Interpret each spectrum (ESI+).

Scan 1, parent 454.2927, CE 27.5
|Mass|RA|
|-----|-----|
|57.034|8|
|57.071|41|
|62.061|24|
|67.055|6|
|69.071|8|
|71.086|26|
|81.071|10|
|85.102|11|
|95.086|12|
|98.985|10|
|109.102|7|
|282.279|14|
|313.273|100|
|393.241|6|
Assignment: lysophosphatidylethanolamine; LPE 16:0; C21H44NO7P; [M+H]+. The spectrum gives chain length, not branching or attachment site.

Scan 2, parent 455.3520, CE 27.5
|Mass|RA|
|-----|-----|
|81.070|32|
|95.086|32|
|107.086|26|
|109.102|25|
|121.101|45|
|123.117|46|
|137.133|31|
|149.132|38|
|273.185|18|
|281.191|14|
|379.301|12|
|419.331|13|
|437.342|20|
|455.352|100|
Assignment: Likely formula C30H46O3 ([M+H]+, ion C30H47O3+).

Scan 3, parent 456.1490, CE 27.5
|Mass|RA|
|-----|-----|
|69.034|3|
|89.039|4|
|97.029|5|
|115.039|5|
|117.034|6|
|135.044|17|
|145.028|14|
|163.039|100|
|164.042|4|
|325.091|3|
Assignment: Likely formula C20H22O11 ([M+NH4]+, ion C20H26NO11+).
Structure candidates for C20H22O11 [M+NH4]+, most likely first: 0.13 O=C(C=Cc1ccc(O)c(O)c1)OCC1OC(OCC2=CCOC2=O)C(O)C(O)C1O (in silico); 0.87 other

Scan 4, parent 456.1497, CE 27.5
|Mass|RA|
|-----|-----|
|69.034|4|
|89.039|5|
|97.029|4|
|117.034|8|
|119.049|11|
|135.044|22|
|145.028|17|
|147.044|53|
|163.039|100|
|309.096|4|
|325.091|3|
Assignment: Likely formula C20H22O11 ([M+NH4]+, ion C20H26NO11+).
Structure candidates for C20H22O11 [M+NH4]+, most likely first: 0.13 O=C(C=Cc1ccc(O)c(O)c1)OCC1OC(OCC2=CCOC2=O)C(O)C(O)C1O (in silico); 0.87 other

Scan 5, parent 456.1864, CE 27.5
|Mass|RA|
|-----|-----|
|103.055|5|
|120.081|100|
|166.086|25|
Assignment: Ion formula probably C21H30NO10+. Class: Carboxylic acids and derivatives.

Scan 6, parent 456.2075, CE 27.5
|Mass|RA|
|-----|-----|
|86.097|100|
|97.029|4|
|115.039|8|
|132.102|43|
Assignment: Composition C18H34NO12+; not identified further.

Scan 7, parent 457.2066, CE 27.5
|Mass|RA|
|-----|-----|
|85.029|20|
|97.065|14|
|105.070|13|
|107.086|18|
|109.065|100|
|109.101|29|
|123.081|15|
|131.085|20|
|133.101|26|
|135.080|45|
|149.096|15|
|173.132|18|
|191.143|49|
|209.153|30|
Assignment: Likely formula C22H32O10 ([M+H]+, ion C22H33O10+).
Structure candidates for C22H32O10 [M+H]+, most likely first: 0.08 CC1=CC(=O)CC(C)(C)C1C=CC(C)OC1OC(COC(=O)CC(=O)O)C(O)C(O)C1O (in silico); 0.04 CC(=O)C=CC1=C(C)CC(OC2OC(COC(=O)CC(=O)O)C(O)C(O)C2O)CC1(C)C (in silico); 0.88 other

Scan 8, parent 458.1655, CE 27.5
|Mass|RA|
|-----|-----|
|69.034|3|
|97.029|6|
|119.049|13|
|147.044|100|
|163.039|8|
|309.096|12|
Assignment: Composition C20H28NO11+; not identified further.

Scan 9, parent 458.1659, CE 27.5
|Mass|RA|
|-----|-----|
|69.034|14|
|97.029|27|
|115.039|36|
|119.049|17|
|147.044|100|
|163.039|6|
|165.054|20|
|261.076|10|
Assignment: Composition C20H28NO11+; not identified further.

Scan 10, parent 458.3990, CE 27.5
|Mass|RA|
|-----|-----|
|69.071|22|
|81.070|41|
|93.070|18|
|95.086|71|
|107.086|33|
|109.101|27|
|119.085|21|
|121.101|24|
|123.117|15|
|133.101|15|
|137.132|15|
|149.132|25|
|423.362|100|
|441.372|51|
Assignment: Composition C30H52NO2+; not identified further.

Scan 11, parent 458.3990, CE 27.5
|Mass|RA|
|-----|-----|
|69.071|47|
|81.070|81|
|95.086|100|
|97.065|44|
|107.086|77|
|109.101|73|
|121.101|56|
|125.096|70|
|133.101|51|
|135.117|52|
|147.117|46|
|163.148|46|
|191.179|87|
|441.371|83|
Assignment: Composition C30H52NO2+; not identified further.

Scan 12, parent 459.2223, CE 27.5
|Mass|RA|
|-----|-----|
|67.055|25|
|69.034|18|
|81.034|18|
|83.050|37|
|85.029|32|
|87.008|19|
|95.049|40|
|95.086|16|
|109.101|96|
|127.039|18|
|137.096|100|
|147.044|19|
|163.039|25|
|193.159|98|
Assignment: Likely formula C22H34O10 ([M+H]+, ion C22H35O10+).

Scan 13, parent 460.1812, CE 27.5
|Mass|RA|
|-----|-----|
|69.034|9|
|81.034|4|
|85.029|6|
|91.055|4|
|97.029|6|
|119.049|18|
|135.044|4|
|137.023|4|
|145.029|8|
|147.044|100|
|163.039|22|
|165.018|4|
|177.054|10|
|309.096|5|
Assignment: Likely formula C20H26O11 ([M+NH4]+, ion C20H30NO11+).

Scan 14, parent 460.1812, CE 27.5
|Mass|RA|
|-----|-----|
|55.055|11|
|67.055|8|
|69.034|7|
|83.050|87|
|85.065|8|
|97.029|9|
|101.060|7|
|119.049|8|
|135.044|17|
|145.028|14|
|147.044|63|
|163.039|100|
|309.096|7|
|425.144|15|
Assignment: Likely formula C20H26O11 ([M+NH4]+, ion C20H30NO11+).
Structure candidates for C20H26O11 [M+NH4]+, most likely first: 0.21 Pubescenoside a, C=C(COC(=O)C=Cc1ccc(O)c(O)c1)C(O)COC1OC(CO)C(O)C(O)C1O; 0.07 Pubescenoside b, C=C(CO)C(COC1OC(CO)C(O)C(O)C1O)OC(=O)C=Cc1ccc(O)c(O)c1; 0.03 CC(CCOC1OC(COC(=O)C=Cc2ccc(O)c(O)c2)C(O)C(O)C1O)C(=O)O; 0.03 O=C(C=Cc1ccc(O)c(O)c1)OCC1OC(OCC(=CCO)CO)C(O)C(O)C1O; 0.66 other

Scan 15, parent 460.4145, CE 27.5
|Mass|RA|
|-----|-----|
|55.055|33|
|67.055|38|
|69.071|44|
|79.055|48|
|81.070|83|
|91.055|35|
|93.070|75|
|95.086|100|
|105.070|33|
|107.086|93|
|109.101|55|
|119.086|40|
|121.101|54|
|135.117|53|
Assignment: Likely formula C30H50O2 ([M+NH4]+, ion C30H54NO2+). Class: Prenol lipids.
Structure candidates for C30H50O2 [M+NH4]+, most likely first: 0.20 diepoxysqualene, CC(=CCCC=C(C)CCC=C(C)CCC1OC1(C)C)CCC=C(C)CCC1OC1(C)C; 0.03 CC(=CCCC=C(C)CCC1OC1(C)C)CCC=C(C)CCC=C(C)CCC1OC1(C)C; 0.77 other

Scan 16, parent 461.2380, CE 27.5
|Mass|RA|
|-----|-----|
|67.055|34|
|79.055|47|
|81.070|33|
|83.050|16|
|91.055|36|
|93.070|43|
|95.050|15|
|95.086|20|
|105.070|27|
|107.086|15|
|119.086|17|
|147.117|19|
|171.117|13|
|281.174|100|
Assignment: Likely formula C22H36O10 ([M+H]+, ion C22H37O10+).

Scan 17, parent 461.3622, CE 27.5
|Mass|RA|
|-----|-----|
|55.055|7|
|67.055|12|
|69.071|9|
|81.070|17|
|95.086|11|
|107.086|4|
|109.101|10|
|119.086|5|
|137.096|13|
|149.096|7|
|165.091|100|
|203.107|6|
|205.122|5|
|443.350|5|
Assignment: Composition C29H49O4+; not identified further. Class: Prenol lipids.

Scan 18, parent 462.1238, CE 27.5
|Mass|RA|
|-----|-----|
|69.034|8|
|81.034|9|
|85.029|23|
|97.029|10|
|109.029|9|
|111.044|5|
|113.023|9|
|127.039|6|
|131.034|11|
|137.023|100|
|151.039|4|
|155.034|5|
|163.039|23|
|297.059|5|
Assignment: Composition C18H24NO13+; not identified further.

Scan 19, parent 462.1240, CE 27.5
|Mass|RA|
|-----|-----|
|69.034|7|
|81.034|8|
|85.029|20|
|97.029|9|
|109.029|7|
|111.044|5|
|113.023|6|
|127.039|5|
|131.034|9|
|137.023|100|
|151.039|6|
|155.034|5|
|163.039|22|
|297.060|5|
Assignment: Composition C18H24NO13+; not identified further.

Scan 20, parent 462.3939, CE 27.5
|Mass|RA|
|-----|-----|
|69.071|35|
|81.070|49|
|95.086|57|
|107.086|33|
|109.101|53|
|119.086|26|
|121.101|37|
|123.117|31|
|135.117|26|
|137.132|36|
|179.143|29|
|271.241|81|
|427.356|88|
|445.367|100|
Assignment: Likely formula C29H48O3 ([M+NH4]+, ion C29H52NO3+).

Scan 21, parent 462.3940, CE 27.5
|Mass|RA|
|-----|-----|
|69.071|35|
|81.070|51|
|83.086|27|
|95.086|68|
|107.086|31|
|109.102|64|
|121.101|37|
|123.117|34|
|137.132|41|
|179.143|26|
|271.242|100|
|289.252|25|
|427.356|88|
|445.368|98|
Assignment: Composition C29H52NO3+; not identified further.

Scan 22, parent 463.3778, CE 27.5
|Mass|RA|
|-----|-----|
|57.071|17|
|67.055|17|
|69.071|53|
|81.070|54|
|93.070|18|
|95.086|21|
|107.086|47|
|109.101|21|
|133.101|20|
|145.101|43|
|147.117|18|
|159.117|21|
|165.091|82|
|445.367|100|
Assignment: Composition C29H51O4+; not identified further.

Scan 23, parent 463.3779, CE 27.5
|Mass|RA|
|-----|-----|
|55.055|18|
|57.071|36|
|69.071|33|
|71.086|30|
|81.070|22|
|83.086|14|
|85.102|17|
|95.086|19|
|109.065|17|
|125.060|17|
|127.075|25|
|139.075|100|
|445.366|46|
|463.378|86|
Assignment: Composition C29H51O4+; not identified further.
Structure candidates for C29H50O4 [M+H]+, most likely first: 0.13 CC1=C(C)C(=O)C2(CCC(C)(O)CCCC(C)CCCC(C)CCCC(C)C)OC2(C)C1=O; 0.13 Alpha-Tocospiro A, CC(=O)C1(O)C(C)=C(C)C(=O)C12CCC(C)(CCCC(C)CCCC(C)CCCC(C)C)O2; 0.10 CC1=C(CCC(C)(O)CCCC(C)CCCC(C)CCCC(C)C)C(=O)C2(C)OC2(C)C1=O; 0.08 CC1=C2CCC(C)(CCCC(C)CCCC(C)CCCC(C)C)OC23OC3(C)C(C)(O)C1=O; 0.07 CC1=C(C)C(=O)C2(C)OC(C)(CCCC(C)CCCC(C)CCCC(C)C)CCC2(O)C1=O; 0.49 other

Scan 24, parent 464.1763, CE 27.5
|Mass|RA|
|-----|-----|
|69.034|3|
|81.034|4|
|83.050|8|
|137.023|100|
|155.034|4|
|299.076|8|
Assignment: Ion formula probably C19H30NO12+.

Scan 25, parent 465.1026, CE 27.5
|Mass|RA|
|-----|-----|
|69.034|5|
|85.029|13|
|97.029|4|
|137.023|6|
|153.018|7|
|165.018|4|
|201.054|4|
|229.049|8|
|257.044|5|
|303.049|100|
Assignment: Putatively Hyperoside (C21H20O12, [M+H]+): O=c1c(OC2OC(CO)C(O)C(O)C2O)c(-c2ccc(O)c(O)c2)oc2cc(O)cc(O)c12 Alternative with the same formula: Isoquercitroside (O=c1c(OC2OC(C(O)CO)C(O)C2O)c(-c2ccc(O)c(O)c2)oc2cc(O)cc(O)c12). Belongs to Flavonoids.

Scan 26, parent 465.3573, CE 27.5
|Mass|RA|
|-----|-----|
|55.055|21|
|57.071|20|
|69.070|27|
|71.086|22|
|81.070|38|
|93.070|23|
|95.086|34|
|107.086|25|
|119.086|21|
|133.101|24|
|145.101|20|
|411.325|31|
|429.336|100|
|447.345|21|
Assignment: Composition C28H49O5+; not identified further.

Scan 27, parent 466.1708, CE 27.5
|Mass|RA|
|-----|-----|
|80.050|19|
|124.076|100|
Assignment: Formula only (level 4): ion C22H28NO10+; adduct uncertain.

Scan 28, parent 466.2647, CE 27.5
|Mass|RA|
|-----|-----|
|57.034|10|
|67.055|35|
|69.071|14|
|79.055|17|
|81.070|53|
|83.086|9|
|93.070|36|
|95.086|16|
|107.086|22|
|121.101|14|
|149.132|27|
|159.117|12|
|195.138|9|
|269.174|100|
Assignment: Likely formula C21H36O10 ([M+NH4]+, ion C21H40NO10+).

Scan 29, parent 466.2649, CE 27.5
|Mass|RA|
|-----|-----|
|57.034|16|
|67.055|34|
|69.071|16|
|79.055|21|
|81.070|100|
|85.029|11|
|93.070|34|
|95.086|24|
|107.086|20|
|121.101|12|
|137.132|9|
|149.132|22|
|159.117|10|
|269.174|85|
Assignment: Likely formula C21H36O10 ([M+NH4]+, ion C21H40NO10+).

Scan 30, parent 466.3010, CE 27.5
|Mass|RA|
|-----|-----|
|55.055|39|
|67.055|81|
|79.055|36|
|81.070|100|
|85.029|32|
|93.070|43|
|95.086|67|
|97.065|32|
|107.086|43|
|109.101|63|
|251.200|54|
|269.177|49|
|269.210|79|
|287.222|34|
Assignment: Likely formula C22H40O9 ([M+NH4]+, ion C22H44NO9+).

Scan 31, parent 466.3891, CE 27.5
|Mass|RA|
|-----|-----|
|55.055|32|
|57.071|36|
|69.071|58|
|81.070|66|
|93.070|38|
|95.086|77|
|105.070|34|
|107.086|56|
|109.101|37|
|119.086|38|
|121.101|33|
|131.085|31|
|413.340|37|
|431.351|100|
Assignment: Composition C28H52NO4+; not identified further.

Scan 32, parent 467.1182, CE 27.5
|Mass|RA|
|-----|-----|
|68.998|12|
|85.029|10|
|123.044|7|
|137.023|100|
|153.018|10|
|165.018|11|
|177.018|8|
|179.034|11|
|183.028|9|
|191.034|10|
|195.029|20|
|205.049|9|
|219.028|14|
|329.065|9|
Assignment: Likely formula C21H22O12 ([M+H]+, ion C21H23O12+).

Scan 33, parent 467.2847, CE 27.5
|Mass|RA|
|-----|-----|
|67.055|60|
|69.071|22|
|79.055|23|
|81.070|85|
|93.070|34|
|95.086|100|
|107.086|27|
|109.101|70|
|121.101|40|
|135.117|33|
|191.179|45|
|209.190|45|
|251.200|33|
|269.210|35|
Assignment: Likely formula C22H42O10 ([M+H]+, ion C22H43O10+). Class: Fatty Acyls.

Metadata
Species named by the depositors: Alsophila spinulosa
Mass spectrometer: Q Exactive
Data set: Reference metabolome of Alsophila spinulosa, several tissues, redundant spectra removed
